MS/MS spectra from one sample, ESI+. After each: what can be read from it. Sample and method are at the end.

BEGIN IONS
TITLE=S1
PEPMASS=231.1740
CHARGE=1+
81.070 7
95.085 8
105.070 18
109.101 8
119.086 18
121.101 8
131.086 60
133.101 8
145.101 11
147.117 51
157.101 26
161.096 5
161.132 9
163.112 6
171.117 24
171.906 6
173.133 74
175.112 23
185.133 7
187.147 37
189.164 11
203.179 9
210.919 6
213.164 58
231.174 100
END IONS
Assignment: The ion is C16H23O+. Retention time: 438 s.

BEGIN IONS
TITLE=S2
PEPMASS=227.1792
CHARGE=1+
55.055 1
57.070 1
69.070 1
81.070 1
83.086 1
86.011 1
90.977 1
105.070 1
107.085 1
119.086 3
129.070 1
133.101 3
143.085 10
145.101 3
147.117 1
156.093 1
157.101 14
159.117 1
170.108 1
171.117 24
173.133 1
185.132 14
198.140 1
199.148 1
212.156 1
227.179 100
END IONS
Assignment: The ion is C17H23+. Retention time: 437 s.

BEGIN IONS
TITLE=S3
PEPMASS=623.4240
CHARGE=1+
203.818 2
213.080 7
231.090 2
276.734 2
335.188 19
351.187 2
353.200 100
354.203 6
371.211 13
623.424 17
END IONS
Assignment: Not annotated. Retention time: 430 s.

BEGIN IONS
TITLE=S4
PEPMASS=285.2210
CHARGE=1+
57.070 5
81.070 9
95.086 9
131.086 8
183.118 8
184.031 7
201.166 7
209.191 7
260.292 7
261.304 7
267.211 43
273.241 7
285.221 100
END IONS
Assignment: The ion is C20H29O+. Retention time: 447 s.

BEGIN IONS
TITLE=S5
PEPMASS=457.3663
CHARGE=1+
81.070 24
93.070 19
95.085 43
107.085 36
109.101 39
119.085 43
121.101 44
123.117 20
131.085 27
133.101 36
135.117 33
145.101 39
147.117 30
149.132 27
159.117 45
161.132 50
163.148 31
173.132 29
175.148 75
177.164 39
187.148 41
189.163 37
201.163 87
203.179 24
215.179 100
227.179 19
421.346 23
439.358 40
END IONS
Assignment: C30H49O3+; most likely C30H48O3 as [M+H]+. No structure assigned. Class: Prenol lipids. Retention time: 437 s.

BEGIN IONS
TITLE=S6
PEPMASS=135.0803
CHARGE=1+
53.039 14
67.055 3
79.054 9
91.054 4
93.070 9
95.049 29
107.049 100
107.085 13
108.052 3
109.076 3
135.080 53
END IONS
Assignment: The ion is C9H11O+. Retention time: 445 s.

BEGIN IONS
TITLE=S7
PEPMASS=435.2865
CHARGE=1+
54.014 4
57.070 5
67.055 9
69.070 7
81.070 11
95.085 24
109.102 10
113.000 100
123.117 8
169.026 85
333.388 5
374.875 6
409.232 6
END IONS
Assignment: C22H44O6P+; most likely C22H43O6P as [M+H]+. No structure assigned. Retention time: 458 s.
Possible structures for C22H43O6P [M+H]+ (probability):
  CCCCCCCCC=CCCCCCCC=COCC(O)COP(=O)(O)OC (in silico) 15%
  none of these 85%

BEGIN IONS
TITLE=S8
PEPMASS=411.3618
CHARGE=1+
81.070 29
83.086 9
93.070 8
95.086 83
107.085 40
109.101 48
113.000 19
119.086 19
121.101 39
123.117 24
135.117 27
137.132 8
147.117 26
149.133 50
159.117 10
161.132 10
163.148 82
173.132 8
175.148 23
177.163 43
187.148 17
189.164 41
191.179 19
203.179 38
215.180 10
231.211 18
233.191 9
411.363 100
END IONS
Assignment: The ion is C29H47O+. Retention time: 460 s.

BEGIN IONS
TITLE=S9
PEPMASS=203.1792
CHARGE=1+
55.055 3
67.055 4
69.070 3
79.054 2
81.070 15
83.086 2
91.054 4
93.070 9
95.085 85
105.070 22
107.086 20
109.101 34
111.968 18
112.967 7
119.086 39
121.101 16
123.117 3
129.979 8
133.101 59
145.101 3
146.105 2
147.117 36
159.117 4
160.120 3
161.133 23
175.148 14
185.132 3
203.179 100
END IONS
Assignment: The ion is C15H23+. Retention time: 438 s.

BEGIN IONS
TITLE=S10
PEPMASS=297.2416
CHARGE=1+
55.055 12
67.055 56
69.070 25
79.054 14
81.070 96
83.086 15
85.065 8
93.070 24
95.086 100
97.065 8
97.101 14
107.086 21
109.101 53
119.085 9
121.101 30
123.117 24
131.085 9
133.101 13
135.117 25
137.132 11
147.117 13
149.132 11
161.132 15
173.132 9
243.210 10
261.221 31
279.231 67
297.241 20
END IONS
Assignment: The ion is C18H33O3+. Retention time: 430 s.

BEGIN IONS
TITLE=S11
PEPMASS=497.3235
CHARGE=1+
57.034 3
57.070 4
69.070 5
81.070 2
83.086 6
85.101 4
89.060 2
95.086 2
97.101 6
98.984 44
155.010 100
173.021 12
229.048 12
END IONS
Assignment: [M+H]+ of LPG O-18:1, C24H49O8P. Retention time: 446 s.

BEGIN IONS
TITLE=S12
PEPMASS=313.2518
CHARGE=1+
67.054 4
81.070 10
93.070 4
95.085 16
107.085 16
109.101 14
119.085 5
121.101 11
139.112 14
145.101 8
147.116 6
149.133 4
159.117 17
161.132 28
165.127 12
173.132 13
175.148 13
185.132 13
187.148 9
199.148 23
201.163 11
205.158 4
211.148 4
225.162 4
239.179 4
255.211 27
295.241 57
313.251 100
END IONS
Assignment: The ion is C22H33O+. Retention time: 437 s.
Possible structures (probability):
  CC(C=O)C1CCC2C3=CC=C4CCCCC4(C)C3CCC21C as [M+H]+ 11%
  CC(C=O)C1CCC2C3CC=C4CC(O)CCC4(C)C3CCC12C as [M+H-H2O]+ 8%
  CC(=O)C1CCC2C3=CC=C4CC(C)CCC4(C)C3CCC12C as [M+H]+ 4%
  CC(=O)C1C(C)CC2C3CCC4CC=CCC4(C)C3=CCC21C as [M+H]+ 4%
  none of these 73%

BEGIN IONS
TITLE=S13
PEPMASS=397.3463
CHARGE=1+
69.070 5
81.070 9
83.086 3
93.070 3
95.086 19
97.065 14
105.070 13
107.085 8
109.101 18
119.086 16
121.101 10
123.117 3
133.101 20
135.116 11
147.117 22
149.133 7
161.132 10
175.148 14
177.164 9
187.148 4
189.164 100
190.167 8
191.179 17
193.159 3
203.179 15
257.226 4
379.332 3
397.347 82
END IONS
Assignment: The ion is C28H45O+. Retention time: 451 s.

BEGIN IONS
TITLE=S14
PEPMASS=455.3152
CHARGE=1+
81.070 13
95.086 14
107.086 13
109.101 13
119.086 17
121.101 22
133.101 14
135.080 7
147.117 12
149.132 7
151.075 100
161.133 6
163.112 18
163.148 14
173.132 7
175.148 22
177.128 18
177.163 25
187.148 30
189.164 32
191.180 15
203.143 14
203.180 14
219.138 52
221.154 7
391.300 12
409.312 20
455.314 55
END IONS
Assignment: The ion is C29H43O4+. Retention time: 440 s.

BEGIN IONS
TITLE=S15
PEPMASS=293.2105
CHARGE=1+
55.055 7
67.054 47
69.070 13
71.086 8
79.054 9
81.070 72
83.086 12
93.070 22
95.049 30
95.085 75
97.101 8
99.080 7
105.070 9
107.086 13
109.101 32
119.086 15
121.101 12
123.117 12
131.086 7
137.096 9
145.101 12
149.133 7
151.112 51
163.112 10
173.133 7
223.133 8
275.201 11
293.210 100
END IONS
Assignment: The ion is C18H29O3+. Class: Fatty Acyls. Retention time: 433 s.

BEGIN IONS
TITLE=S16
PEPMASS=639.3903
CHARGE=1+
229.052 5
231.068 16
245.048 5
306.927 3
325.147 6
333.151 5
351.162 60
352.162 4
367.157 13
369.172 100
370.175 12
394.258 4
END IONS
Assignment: Unknown. Retention time: 431 s.

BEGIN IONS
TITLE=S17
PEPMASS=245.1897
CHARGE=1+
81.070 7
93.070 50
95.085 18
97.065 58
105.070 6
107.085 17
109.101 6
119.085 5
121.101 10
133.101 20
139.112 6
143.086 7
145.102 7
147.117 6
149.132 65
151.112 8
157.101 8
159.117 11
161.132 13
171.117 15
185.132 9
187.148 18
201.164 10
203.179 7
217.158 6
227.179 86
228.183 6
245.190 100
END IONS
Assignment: The ion is C17H25O+. Retention time: 436 s.

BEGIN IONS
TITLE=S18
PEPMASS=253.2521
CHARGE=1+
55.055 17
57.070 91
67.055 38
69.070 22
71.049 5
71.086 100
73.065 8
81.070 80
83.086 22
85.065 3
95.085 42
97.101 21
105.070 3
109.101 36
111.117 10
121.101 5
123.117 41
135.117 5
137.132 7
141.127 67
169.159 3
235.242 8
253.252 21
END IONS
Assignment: The ion is C17H33O+. Class: Fatty Acyls. Retention time: 429 s.

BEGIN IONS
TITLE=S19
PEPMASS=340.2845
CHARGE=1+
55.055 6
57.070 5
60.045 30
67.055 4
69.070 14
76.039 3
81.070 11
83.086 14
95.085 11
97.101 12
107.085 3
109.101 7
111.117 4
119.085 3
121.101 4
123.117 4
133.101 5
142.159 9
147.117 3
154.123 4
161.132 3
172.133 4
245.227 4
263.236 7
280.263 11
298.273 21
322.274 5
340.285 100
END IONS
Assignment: C20H38NO3+; most likely C20H37NO3 as [M+H]+. No structure assigned. Retention time: 435 s.

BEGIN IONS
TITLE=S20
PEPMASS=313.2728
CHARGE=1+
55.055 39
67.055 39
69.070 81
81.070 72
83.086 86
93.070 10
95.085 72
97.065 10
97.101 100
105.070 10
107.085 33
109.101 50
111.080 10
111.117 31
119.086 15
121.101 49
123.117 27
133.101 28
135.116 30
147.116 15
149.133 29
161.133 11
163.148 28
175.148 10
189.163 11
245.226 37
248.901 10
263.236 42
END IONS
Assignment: The ion is C19H37O3+. Retention time: 446 s.

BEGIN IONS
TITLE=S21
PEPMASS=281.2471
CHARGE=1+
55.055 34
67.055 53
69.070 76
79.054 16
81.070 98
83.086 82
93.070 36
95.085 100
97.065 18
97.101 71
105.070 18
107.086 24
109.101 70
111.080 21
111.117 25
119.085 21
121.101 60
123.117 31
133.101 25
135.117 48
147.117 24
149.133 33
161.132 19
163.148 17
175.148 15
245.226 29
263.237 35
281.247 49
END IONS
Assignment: The ion is C18H33O2+. Retention time: 447 s.

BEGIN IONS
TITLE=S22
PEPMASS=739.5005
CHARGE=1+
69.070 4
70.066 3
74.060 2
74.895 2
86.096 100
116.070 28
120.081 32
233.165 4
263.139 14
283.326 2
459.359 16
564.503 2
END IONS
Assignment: C42H67N4O7+; most likely C42H66N4O7 as [M+H]+. No structure assigned. Retention time: 457 s.
Possible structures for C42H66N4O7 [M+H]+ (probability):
  CCCCCC=CCC=CCCCCCCCC(=O)NC(C(=O)NC(C(=O)NC(Cc1ccccc1)C(=O)N1CCCC1C(=O)O)C(C)CC)C(C)O (in silico) 18%
  none of these 82%

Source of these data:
Organism: Mus musculus
Instrument: Q Exactive
Time: necropsy
Strain: C57BL/6N
Method: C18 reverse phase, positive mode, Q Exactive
Latitude and longitude as deposited: 42.06 N, 87.67 W
Sleep: sleep deprivation
Extract: methanol-water (1:1)
Treatment: MV
Material: stool
Study: ONR Primary - Stool
